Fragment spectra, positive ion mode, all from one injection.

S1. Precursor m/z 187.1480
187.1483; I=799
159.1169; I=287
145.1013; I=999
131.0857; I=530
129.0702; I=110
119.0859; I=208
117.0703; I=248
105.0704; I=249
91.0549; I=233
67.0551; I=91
Ion formula C14H19+; adduct and structure open. (p = 0.99). Collision energy 27.5.
Peaks:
- 67.0551: C5H7+
- 91.0549: C7H7+ (C7H12 lost)
- 105.0704: C8H9+ (C6H10 lost)
- 117.0703: C9H9+ (C5H10 lost)
- 119.0859: C9H11+ (C5H8 lost)
- 129.0702: C10H9+ (C4H10 lost)
- 131.0857: C10H11+ (C4H8 lost)
- 145.1013: C11H13+ (C3H6 lost)
- 159.1169: C12H15+ (C2H4 lost)
- 187.1483: C14H19+ (precursor)

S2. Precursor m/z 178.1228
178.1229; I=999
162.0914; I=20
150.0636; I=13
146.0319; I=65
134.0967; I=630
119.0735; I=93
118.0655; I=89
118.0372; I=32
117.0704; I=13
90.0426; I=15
Likely formula C11H15NO ([M+H]+, ion C11H16NO+). (p = 0.92). Collision energy 27.5.
Peaks:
- 118.0655: C8H8N+ (C3H8O lost)
- 119.0735: C8H9N+•
- 134.0967: C9H12N+ (C2H4O lost)
- 178.1229: C11H16NO+ (precursor)

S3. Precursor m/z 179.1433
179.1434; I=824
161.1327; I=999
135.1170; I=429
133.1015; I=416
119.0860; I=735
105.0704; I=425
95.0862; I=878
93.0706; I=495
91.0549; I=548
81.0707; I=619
Ion formula C12H19O+; adduct and structure open. (p = 1.00). Collision energy 27.5.
Ranked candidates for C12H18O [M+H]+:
- 0.11 2-(cyclohexen-1-yl)cyclohexan-1-one, O=C1CCCCC1C1=CCCCC1
- 0.89 not listed
Peaks:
- 81.0707: C6H9+ (C6H10O lost)
- 91.0549: C7H7+ (C5H12O lost)
- 93.0706: C7H9+ (C5H10O lost)
- 95.0862: C7H11+ (C5H8O lost)
- 105.0704: C8H9+ (C4H10O lost)
- 119.0860: C9H11+ (C3H8O lost)
- 133.1015: C10H13+ (C2H6O lost)
- 135.1170: C10H15+ (C2H4O lost)
- 161.1327: C12H17+ (H2O lost)
- 179.1434: C12H19O+ (precursor)

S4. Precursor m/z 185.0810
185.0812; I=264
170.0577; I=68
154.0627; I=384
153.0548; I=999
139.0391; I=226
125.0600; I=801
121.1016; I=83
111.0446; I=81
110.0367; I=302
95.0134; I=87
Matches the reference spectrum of 3,4,5-Trimethoxyphenol. Formula C9H12O4, ion [M+H]+, structure COc1cc(O)cc(OC)c1OC. Collision energy 27.5.
Peaks:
- 95.0134: C5H3O2+ (C4H10O2 lost)
- 110.0367: C6H6O2+•
- 111.0446: C6H7O2+ (C3H6O2 lost)
- 125.0600: C7H9O2+ (C2H4O2 lost)
- 139.0391: C7H7O3+ (C2H6O lost)
- 153.0548: C8H9O3+ (CH4O lost)
- 154.0627: C8H10O3+•
- 185.0812: C9H13O4+ (precursor)

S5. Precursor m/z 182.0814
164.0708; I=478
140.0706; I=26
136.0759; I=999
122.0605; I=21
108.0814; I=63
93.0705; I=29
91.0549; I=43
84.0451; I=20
Likely formula C9H11NO3 ([M+H]+, ion C9H12NO3+). (p = 0.85). Collision energy 27.5.
Ranked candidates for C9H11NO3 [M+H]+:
- 0.13 Tyrosine, NC(Cc1ccc(O)cc1)C(=O)O
- 0.87 not listed
Peaks:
- 91.0549: C7H7+ (C2H5NO3 lost)
- 108.0814: C7H10N+ (C2H2O3 lost)
- 136.0759: C8H10NO+ (CH2O2 lost)
- 164.0708: C9H10NO2+ (H2O lost)

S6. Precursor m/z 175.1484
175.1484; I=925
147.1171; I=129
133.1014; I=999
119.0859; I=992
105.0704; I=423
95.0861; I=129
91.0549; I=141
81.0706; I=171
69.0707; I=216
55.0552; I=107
Ion formula C13H19+; adduct and structure open. (p = 1.00). Collision energy 27.5.
Ranked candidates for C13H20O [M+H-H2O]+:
- 0.12 2,5,5-trimethyl-1,3,6,7-tetrahydronaphthalen-2-ol, CC1(O)CC=C2C(=CCCC2(C)C)C1
- 0.03 CC1=CC2=CC(O)CC(C)(C)C2CC1 (in silico)
- 0.85 not listed
Peaks:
- 55.0552: C4H7+
- 69.0707: C5H9+
- 81.0706: C6H9+ (C7H10 lost)
- 91.0549: C7H7+ (C6H12 lost)
- 95.0861: C7H11+ (C6H8 lost)
- 105.0704: C8H9+ (C5H10 lost)
- 119.0859: C9H11+ (C4H8 lost)
- 133.1014: C10H13+ (C3H6 lost)
- 147.1171: C11H15+ (C2H4 lost)
- 175.1484: C13H19+ (precursor)

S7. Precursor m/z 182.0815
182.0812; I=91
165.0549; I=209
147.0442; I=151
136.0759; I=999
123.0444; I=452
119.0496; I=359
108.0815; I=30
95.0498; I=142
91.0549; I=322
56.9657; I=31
Level 2: Tyrosine | C9H11NO3 | [M+H]+ | NC(Cc1ccc(O)cc1)C(=O)O. (Carboxylic acids and derivatives). Collision energy 27.5.
Peaks:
- 91.0549: C7H7+ (C2H5NO3 lost)
- 95.0498: C6H7O+ (C3H5NO2 lost)
- 119.0496: C8H7O+ (CH5NO2 lost)
- 123.0444: C7H7O2+ (C2H5NO lost)
- 136.0759: C8H10NO+ (CH2O2 lost)
- 147.0442: C9H7O2+ (H2O + NH3 lost)
- 165.0549: C9H9O3+ (NH3 lost)
- 182.0812: C9H12NO3+ (precursor)

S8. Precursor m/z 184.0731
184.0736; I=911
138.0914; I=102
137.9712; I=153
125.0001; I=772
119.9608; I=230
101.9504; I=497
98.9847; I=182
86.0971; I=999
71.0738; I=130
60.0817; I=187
Best structure, with high confidence: Phosphocholine, C[N+](C)(C)CCOP(=O)([O-])O (C5H15NO4P, [M]+). (p = 0.96). Collision energy 27.5.
Ranked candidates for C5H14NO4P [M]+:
- 0.96 Phosphocholine, C[N+](C)(C)CCOP(=O)([O-])O
- 0.04 not listed
Peaks:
- 60.0817: C3H10N+ protonated trimethylamine
- 86.0971: C5H12N+ (H3PO4 lost)
- 98.9847: H4O4P+ (C5H11N lost)
- 125.0001: C2H6O4P+ (C3H9N lost)
- 184.0736: C5H15NO4P+ (precursor)

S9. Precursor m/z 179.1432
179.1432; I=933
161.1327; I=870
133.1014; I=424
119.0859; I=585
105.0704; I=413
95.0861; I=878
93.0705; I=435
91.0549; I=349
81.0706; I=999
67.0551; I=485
Ion formula C12H19O+; adduct and structure open. (p = 1.00). Collision energy 27.5.
Ranked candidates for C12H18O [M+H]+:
- 0.11 2-(cyclohexen-1-yl)cyclohexan-1-one, O=C1CCCCC1C1=CCCCC1
- 0.89 not listed
Peaks:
- 67.0551: C5H7+
- 81.0706: C6H9+ (C6H10O lost)
- 91.0549: C7H7+ (C5H12O lost)
- 93.0705: C7H9+ (C5H10O lost)
- 95.0861: C7H11+ (C5H8O lost)
- 105.0704: C8H9+ (C4H10O lost)
- 119.0859: C9H11+ (C3H8O lost)
- 133.1014: C10H13+ (C2H6O lost)
- 161.1327: C12H17+ (H2O lost)
- 179.1432: C12H19O+ (precursor)

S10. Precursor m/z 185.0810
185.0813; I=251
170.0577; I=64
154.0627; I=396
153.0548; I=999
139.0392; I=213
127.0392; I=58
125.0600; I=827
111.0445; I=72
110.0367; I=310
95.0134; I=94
[M+H]+ of 3,4,5-Trimethoxyphenol (C9H12O4); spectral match. COc1cc(O)cc(OC)c1OC. Collision energy 27.5.
Peaks:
- 95.0134: C5H3O2+ (C4H10O2 lost)
- 110.0367: C6H6O2+•
- 111.0445: C6H7O2+ (C3H6O2 lost)
- 125.0600: C7H9O2+ (C2H4O2 lost)
- 127.0392: C6H7O3+ (C3H6O lost)
- 139.0392: C7H7O3+ (C2H6O lost)
- 153.0548: C8H9O3+ (CH4O lost)
- 154.0627: C8H10O3+•
- 185.0813: C9H13O4+ (precursor)

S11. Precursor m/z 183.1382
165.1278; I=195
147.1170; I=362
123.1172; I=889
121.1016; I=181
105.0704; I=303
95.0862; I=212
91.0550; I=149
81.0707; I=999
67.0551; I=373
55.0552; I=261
Ion formula C11H19O2+; adduct and structure open. (p = 1.00). Collision energy 27.5.
Ranked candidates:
- 0.11 6-(3-hexenyl)tetrahydro-2H-pyran-2-one, CCC=CCCC1CCCC(=O)O1 as [M+H]+
- 0.08 CC(O)CCCCCC1CCC(=O)O1 as [M+H-H2O]+ (in silico)
- 0.03 4-Hydroxy-4-methyl-7-decenoic acid gamma-lactone, CCC=CCCC1(C)CCC(=O)O1 as [M+H]+
- 0.78 not listed
Peaks:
- 55.0552: C4H7+
- 67.0551: C5H7+
- 81.0707: C6H9+
- 91.0550: C7H7+ (C4H12O2 lost)
- 95.0862: C7H11+ (C4H8O2 lost)
- 105.0704: C8H9+ (C3H10O2 lost)
- 121.1016: C9H13+ (C2H6O2 lost)
- 123.1172: C9H15+ (C2H4O2 lost)
- 147.1170: C11H15+ (2 H2O lost)
- 165.1278: C11H17O+ (H2O lost)

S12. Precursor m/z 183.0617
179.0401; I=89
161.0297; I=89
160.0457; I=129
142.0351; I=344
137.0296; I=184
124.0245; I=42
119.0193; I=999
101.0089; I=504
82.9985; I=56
Unknown. Collision energy 27.5.

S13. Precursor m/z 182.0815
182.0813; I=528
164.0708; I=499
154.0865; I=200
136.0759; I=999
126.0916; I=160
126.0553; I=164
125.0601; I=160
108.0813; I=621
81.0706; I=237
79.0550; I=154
Likely formula C9H11NO3 ([M+H]+, ion C9H12NO3+). (p = 0.85). Collision energy 27.5.
Peaks:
- 79.0550: C6H7+
- 81.0706: C6H9+
- 108.0813: C7H10N+ (C2H2O3 lost)
- 125.0601: C7H9O2+ (C2H3NO lost)
- 126.0553: C6H8NO2+ (C3H4O lost)
- 126.0916: C7H12NO+ (C2O2 lost)
- 136.0759: C8H10NO+ (CH2O2 lost)
- 154.0865: C8H12NO2+ (CO lost)
- 164.0708: C9H10NO2+ (H2O lost)
- 182.0813: C9H12NO3+ (precursor)

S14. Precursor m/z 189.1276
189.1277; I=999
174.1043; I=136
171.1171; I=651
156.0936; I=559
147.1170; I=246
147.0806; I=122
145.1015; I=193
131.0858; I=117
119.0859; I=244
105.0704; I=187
Ion formula C13H17O+; adduct and structure open. (p = 1.00). Collision energy 27.5.
Peaks:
- 105.0704: C8H9+ (C5H8O lost)
- 119.0859: C9H11+ (C4H6O lost)
- 131.0858: C10H11+ (C3H6O lost)
- 145.1015: C11H13+ (C2H4O lost)
- 147.0806: C10H11O+ (C3H6 lost)
- 147.1170: C11H15+ (C2H2O lost)
- 156.0936: C12H12+•
- 171.1171: C13H15+ (H2O lost)
- 174.1043: C12H14O+•
- 189.1277: C13H17O+ (precursor)

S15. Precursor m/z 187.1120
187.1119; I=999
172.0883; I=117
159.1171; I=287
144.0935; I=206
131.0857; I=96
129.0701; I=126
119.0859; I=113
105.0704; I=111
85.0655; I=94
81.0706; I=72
Ion formula C13H15O+; adduct and structure open. (p = 0.99). Collision energy 27.5.
Peaks:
- 81.0706: C6H9+
- 85.0655: C5H9O+
- 105.0704: C8H9+ (C5H6O lost)
- 119.0859: C9H11+ (C4H4O lost)
- 129.0701: C10H9+ (C3H6O lost)
- 131.0857: C10H11+ (C3H4O lost)
- 144.0935: C11H12+•
- 159.1171: C12H15+ (CO lost)
- 172.0883: C12H12O+•
- 187.1119: C13H15O+ (precursor)

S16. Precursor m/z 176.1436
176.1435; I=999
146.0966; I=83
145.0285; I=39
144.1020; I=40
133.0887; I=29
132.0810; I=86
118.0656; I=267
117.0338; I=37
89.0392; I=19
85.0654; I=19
Ion formula C12H18N+; adduct and structure open. (p = 0.99). Collision energy 27.5.
Peaks:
- 89.0392: C7H5+ (C5H13N lost)
- 118.0656: C8H8N+ (C4H10 lost)
- 132.0810: C9H10N+ (C3H8 lost)
- 146.0966: C10H12N+ (C2H6 lost)
- 176.1435: C12H18N+ (precursor)

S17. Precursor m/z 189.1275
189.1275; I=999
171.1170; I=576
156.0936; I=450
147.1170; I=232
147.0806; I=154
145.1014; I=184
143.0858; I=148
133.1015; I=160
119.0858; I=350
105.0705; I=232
Ion formula C13H17O+; adduct and structure open. (p = 1.00). Collision energy 27.5.
Peaks:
- 105.0705: C8H9+ (C5H8O lost)
- 119.0858: C9H11+ (C4H6O lost)
- 133.1015: C10H13+ (C3H4O lost)
- 143.0858: C11H11+ (C2H6O lost)
- 145.1014: C11H13+ (C2H4O lost)
- 147.0806: C10H11O+ (C3H6 lost)
- 147.1170: C11H15+ (C2H2O lost)
- 156.0936: C12H12+•
- 171.1170: C13H15+ (H2O lost)
- 189.1275: C13H17O+ (precursor)

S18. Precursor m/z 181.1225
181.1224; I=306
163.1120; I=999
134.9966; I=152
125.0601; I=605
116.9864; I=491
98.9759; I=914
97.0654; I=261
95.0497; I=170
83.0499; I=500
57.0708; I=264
Likely formula C11H16O2 ([M+H]+, ion C11H17O2+). (p = 0.95). Collision energy 27.5.
Peaks:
- 57.0708: C4H9+
- 83.0499: C5H7O+ (C6H10O lost)
- 95.0497: C6H7O+ (C5H10O lost)
- 97.0654: C6H9O+ (C5H8O lost)
- 125.0601: C7H9O2+ (C4H8 lost)
- 163.1120: C11H15O+ (H2O lost)
- 181.1224: C11H17O2+ (precursor)

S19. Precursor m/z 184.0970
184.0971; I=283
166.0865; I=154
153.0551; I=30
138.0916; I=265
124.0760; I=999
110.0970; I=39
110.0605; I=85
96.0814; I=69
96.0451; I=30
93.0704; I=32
Likely formula C9H13NO3 ([M+H]+, ion C9H14NO3+). (p = 0.89). Collision energy 27.5.
Ranked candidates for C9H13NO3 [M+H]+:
- 0.07 CC1(C)OC(=O)C2C(=O)NCCC21
- 0.04 O=C(O)CC12CCCN1C(=O)CC2 (in silico)
- 0.89 not listed
Peaks:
- 96.0814: C6H10N+ (C3H4O3 lost)
- 110.0605: C6H8NO+ (C3H6O2 lost)
- 124.0760: C7H10NO+ (C2H4O2 lost)
- 138.0916: C8H12NO+ (CH2O2 lost)
- 166.0865: C9H12NO2+ (H2O lost)
- 184.0971: C9H14NO3+ (precursor)

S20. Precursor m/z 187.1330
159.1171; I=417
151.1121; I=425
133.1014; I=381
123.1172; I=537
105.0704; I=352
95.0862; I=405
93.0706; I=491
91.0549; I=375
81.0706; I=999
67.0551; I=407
Likely formula C10H18O3 ([M+H]+, ion C10H19O3+). (p = 1.00). Collision energy 27.5.
Ranked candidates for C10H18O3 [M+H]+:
- 0.30 10-oxocapric acid, O=CCCCCCCCCC(=O)O
- 0.09 9-oxo capric acid, CC(=O)CCCCCCCC(=O)O
- 0.61 not listed
Peaks:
- 67.0551: C5H7+
- 81.0706: C6H9+
- 91.0549: C7H7+ (C3H12O3 lost)
- 93.0706: C7H9+ (C3H10O3 lost)
- 95.0862: C7H11+ (C3H8O3 lost)
- 105.0704: C8H9+ (C2H10O3 lost)
- 123.1172: C9H15+ (CH2O2 + H2O lost)
- 133.1014: C10H13+ (3 H2O lost)
- 151.1121: C10H15O+ (2 H2O lost)

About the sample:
Organism listed for the study: Rhynchosia volubilis
Instrument: Q Exactive
Title: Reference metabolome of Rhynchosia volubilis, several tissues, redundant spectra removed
